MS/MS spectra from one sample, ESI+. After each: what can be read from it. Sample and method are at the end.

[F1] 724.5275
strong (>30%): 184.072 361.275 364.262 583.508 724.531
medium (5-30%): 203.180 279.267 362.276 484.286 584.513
The ion is C41H75NO7P+. Likely class: Glycerophospholipids. Estimated probability 0.99. Retention time: 698 s.
Peak formulas, by exact mass: 724.531 = precursor | 484.286 = C25H43NO6P+ | 364.262 = C18H39NO4P+ | 361.275 = C23H37O3+ | 203.180 = C15H23+

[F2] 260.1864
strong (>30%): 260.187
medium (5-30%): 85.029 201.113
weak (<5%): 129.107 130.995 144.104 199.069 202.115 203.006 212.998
The ion is C13H26NO4+. Estimated probability 0.99. Retention time: 219 s.
Peak formulas, by exact mass: 260.187 = precursor | 201.113 = C10H17O4+ | 85.029 = C4H5O2+

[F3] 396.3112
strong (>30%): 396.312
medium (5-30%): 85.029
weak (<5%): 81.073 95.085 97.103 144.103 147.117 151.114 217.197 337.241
Level 3: CAR 16:2 | C23H41NO4 | [M+H]+. Double-bond position and branching are not determined. Retention time: 456 s.
Peak formulas, by exact mass: 396.312 = precursor | 147.117 = C11H15+ | 144.103 = C7H14NO2+ | 85.029 = C4H5O2+

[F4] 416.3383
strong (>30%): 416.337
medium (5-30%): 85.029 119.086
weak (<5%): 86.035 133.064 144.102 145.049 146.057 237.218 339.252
Level 3: CAR 16:0;O | C23H45NO5 | [M+H]+. The places of the oxygens and of any double bond are not determined. Retention time: 460 s.
Peak formulas, by exact mass: 416.337 = precursor | 144.102 = C7H14NO2+ | 119.086 = C9H11+ | 85.029 = C4H5O2+

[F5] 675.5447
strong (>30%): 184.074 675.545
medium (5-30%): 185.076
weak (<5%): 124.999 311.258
[M+H]+ of SM 32:1;O2, C37H75N2O6P (rule-based lipid annotation). Retention time: 713 s.
Peak formulas, by exact mass: 675.545 = precursor | 184.074 = C5H15NO4P+

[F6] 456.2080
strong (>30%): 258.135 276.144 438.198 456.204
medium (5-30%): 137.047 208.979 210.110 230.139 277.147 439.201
Likely formula C18H33NO12 ([M+H]+, ion C18H34NO12+). Estimated probability 0.93. Retention time: 37 s.
Peak formulas, by exact mass: 438.198 = C18H32NO11+ | 258.135 = C12H20NO5+ | 230.139 = C11H20NO4+ | 208.979 = CH5O12+
Candidates for C18H33NO12 [M+H]+, with the chance of each: CC(C)CC(NCC1(O)OCC(O)C(OC2OC(CO)C(O)C(O)C2O)C1O)C(=O)O, p=0.30 | CC(C)CC(NCC1(O)OC(CO)C(OC2OC(CO)C(O)C(O)C2O)C1O)C(=O)O, p=0.20 | other, p=0.50

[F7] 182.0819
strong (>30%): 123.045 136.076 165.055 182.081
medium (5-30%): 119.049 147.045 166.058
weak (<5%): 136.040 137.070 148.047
Tyrosine, C9H11NO3, [M+H]+, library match (level 2). SMILES C(=O)(O)C(N)Cc1ccc(O)cc1. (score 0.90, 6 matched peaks). Retention time: 23 s.
Peak formulas, by exact mass: 182.081 = precursor | 165.055 = C9H9O3+ | 147.045 = C9H7O2+ | 136.076 = C8H10NO+ | 123.045 = C7H7O2+ | 119.049 = C8H7O+

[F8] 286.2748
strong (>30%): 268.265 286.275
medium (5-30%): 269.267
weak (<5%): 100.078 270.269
Likely formula C17H35NO2 ([M+H]+, ion C17H36NO2+). Estimated probability 0.92. Retention time: 426 s.
Peak formulas, by exact mass: 286.275 = precursor | 268.265 = C17H34NO+

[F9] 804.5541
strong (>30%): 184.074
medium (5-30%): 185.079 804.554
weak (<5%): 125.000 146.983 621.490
Lipid PC 38:7 (C46H78NO8P, [M+H]+); chains and positions are not fixed. Estimated probability 0.93. Retention time: 786 s.
Peak formulas, by exact mass: 804.554 = precursor | 184.074 = C5H15NO4P+

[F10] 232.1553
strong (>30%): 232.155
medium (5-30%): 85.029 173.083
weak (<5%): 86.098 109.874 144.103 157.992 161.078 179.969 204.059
Level 3: CAR 4:0 | C11H21NO4 | [M+H]+. The spectrum gives chain length, not branching or attachment site. Retention time: 57 s.
Peak formulas, by exact mass: 232.155 = precursor | 144.103 = C7H14NO2+ | 86.098 = C5H12N+ | 85.029 = C4H5O2+

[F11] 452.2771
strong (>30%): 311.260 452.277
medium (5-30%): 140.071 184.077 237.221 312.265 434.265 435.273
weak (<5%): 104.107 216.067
The ion is C21H43NO7P+. Likely class: Glycerophospholipids. Estimated probability 1.00. Retention time: 459 s.
Peak formulas, by exact mass: 452.277 = precursor | 311.260 = C19H35O3+ | 184.077 = C12H10NO+ | 140.071 = C7H10NO2+ | 104.107 = C5H14NO+

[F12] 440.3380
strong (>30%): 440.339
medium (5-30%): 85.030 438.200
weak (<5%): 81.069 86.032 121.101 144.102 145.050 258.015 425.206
acylcarnitine; CAR 18:2;O; C25H45NO5; [M+H]+. Only the carbons, unsaturation and extra oxygens of the chain are known. Retention time: 450 s.
Peak formulas, by exact mass: 440.339 = precursor | 145.050 = C6H9O4+ | 144.102 = C7H14NO2+ | 121.101 = C9H13+

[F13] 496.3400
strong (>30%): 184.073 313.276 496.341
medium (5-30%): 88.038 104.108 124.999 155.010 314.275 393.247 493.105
Level 3: LPC 16:0 | C24H50NO7P | [M+H]+. Retention time: 490 s.
Peak formulas, by exact mass: 496.341 = precursor | 313.276 = C19H37O3+ | 184.073 = C5H15NO4P+ | 155.010 = C3H8O5P+ | 104.108 = C5H14NO+

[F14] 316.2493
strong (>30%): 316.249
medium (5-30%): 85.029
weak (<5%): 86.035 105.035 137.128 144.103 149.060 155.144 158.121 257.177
[M+H]+ of CAR 10:0, C17H33NO4 (rule-based lipid annotation). Retention time: 367 s.
Peak formulas, by exact mass: 316.249 = precursor | 257.177 = C14H25O4+ | 155.144 = C10H19O+ | 144.103 = C7H14NO2+ | 85.029 = C4H5O2+

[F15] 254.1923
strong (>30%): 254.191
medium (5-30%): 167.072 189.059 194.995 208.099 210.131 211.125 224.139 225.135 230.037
No annotation. Retention time: 320 s.

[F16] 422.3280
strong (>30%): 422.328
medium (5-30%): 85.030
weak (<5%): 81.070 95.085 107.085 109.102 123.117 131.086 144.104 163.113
The ion is C25H44NO4+. Likely class: Fatty Acyls. Estimated probability 1.00. Retention time: 474 s.
Peak formulas, by exact mass: 422.328 = precursor | 163.113 = C11H15O+ | 131.086 = C10H11+ | 123.117 = C9H15+ | 109.102 = C8H13+ | 95.085 = C7H11+ | 85.030 = C4H5O2+ | 81.070 = C6H9+

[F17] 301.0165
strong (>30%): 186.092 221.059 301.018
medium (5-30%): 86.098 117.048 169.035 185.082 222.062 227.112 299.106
No annotation. Retention time: 65 s.

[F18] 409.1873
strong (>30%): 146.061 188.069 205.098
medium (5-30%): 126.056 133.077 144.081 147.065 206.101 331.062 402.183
The ion is C22H25N4O4+. Estimated probability 0.96. Retention time: 101 s.
Peak formulas, by exact mass: 205.098 = C11H13N2O2+ | 188.069 = C9H8N4O+• | 146.061 = C9H8NO+ | 144.081 = C10H10N+ | 133.077 = C8H9N2+ | 126.056 = C6H8NO2+

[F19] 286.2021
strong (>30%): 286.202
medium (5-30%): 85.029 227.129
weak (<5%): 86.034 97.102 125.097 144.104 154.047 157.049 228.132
The ion is C15H28NO4+. Likely class: Fatty Acyls. Estimated probability 0.99. Retention time: 278 s.
Peak formulas, by exact mass: 286.202 = precursor | 227.129 = C12H19O4+ | 157.049 = C7H9O4+ | 125.097 = C8H13O+ | 97.102 = C7H13+ | 85.029 = C4H5O2+

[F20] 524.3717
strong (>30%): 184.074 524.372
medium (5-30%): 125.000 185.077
The ion is C26H55NO7P+. Estimated probability 1.00. Retention time: 534 s.
Peak formulas, by exact mass: 524.372 = precursor | 184.074 = C5H15NO4P+ | 125.000 = C2H6O4P+

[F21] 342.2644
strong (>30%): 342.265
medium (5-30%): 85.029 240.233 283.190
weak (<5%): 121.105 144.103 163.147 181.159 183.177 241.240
Fragments are those of a acylcarnitine. Mass fits CAR 12:1, C19H35NO4, as [M+H]+. Double-bond position and branching are not determined. Retention time: 390 s.
Peak formulas, by exact mass: 342.265 = precursor | 240.233 = C15H30NO+ | 181.159 = C12H21O+ | 144.103 = C7H14NO2+ | 85.029 = C4H5O2+

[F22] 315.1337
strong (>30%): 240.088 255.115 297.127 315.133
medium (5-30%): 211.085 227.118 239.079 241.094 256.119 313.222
Not annotated. Retention time: 316 s.

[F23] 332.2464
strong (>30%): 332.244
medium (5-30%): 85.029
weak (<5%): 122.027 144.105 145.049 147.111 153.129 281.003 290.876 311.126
Unassigned. Retention time: 308 s.

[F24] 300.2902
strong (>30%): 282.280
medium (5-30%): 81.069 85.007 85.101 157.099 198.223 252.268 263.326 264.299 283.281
The ion is C18H38NO2+. Estimated probability 1.00. Retention time: 463 s.
Peak formulas, by exact mass: 282.280 = C18H36NO+ | 198.223 = C13H28N+ | 85.101 = C6H13+

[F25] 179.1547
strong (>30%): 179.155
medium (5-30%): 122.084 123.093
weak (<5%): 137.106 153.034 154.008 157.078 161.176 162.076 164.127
The ion is C11H19N2+. Another ion of the same compound would help confirm this. Estimated probability 0.90. Retention time: 386 s.
Peak formulas, by exact mass: 179.155 = precursor | 123.093 = C7H11N2+ | 122.084 = C7H10N2+•

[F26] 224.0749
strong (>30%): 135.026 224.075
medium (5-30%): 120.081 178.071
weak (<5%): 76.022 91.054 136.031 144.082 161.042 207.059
Likely formula C11H13NO2S ([M+H]+, ion C11H14NO2S+). Likely class: Carboxylic acids and derivatives. Estimated probability 0.94. Retention time: 213 s.
Peak formulas, by exact mass: 224.075 = precursor | 161.042 = C10H9S+ | 144.082 = C10H10N+ | 135.026 = C8H7S+ | 120.081 = C8H10N+ | 91.054 = C7H7+ | 76.022 = C2H6NS+
Candidates for C11H13NO2S [M+H]+, with the chance of each: 2-benzyl-1,3-thiazolidine-4-carboxylic acid, O=C(O)C1CSC(Cc2ccccc2)N1, p=0.38 | 2-(4-methylphenyl)-1,3-thiazolidine-4-carboxylic acid, Cc1ccc(C2NC(C(=O)O)CS2)cc1, p=0.04 | other, p=0.58

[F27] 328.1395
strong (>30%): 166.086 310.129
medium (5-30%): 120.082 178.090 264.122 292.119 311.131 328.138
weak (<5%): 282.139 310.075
The ion is C15H22NO7+. Estimated probability 0.99. Retention time: 40 s.
Peak formulas, by exact mass: 328.138 = precursor | 310.129 = C15H20NO6+ | 292.119 = C15H18NO5+

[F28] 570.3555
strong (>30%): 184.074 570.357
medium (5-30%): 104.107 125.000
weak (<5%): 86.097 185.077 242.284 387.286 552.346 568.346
lysophosphatidylcholine; LPC 22:5; C30H52NO7P; [M+H]+. The chain is known only by its carbons and double bonds. Retention time: 502 s.
Peak formulas, by exact mass: 570.357 = precursor | 552.346 = C30H51NO6P+ | 184.074 = C5H15NO4P+ | 125.000 = C2H6O4P+ | 104.107 = C5H14NO+ | 86.097 = C5H12N+

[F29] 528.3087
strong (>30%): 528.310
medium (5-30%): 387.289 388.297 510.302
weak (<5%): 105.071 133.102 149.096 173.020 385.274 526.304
Fragments are those of a lysophosphatidylethanolamine. Mass fits LPE 22:5, C27H46NO7P, as [M+H]+. Double-bond position and branching are not determined. Retention time: 487 s.
Peak formulas, by exact mass: 528.310 = precursor | 510.302 = C27H45NO6P+ | 385.274 = C18H42O6P+ | 133.102 = C10H13+ | 105.071 = C8H9+

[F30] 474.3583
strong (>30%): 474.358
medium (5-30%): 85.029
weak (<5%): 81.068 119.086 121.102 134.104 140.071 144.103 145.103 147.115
The ion is C29H48NO4+. Estimated probability 0.96. Retention time: 509 s.
Peak formulas, by exact mass: 474.358 = precursor | 145.103 = C11H13+ | 144.103 = C7H14NO2+ | 140.071 = C7H10NO2+ | 121.102 = C9H13+ | 119.086 = C9H11+ | 85.029 = C4H5O2+

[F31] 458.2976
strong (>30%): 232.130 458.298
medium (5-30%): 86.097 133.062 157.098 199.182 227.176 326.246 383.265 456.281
Likely formula C21H39N5O6 ([M+H]+, ion C21H40N5O6+). Estimated probability 0.94. Retention time: 209 s.
Peak formulas, by exact mass: 458.298 = precursor | 326.246 = C17H32N3O3+ | 232.130 = C9H18N3O4+ | 227.176 = C12H23N2O2+ | 199.182 = C11H23N2O+ | 157.098 = C7H13N2O2+ | 133.062 = C4H9N2O3+ | 86.097 = C5H12N+

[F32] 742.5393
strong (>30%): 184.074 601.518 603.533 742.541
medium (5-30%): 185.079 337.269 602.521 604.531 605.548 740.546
The ion is C41H77NO8P+. Likely class: Glycerophospholipids. Estimated probability 0.99. Retention time: 695 s.
Peak formulas, by exact mass: 742.541 = precursor | 184.074 = C5H15NO4P+

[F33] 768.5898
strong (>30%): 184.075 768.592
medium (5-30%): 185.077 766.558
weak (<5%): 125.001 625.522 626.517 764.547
Level 3: PC O-36:4 | C44H82NO7P | [M+H]+. Retention time: 715 s.
Peak formulas, by exact mass: 768.592 = precursor | 184.075 = C5H15NO4P+

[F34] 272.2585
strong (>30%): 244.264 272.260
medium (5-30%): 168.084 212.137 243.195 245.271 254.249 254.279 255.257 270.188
The ion is C16H34NO2+. Estimated probability 0.97. Retention time: 525 s.
Peak formulas, by exact mass: 272.260 = precursor | 254.249 = C16H32NO+ | 244.264 = C15H34NO+

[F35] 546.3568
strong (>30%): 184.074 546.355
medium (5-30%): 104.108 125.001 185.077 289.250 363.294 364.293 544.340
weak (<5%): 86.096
Fragments are those of a lysophosphatidylcholine. Mass fits LPC 20:3, C28H52NO7P, as [M+H]+. Double-bond position and branching are not determined. Retention time: 491 s.
Peak formulas, by exact mass: 546.355 = precursor | 184.074 = C5H15NO4P+ | 125.001 = C2H6O4P+ | 104.108 = C5H14NO+

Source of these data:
Sample origin: Mus musculus
Instrument: Bruker impact HD (Q-TOF)
Sample: material: placenta; time: embryonic day 17.5
Data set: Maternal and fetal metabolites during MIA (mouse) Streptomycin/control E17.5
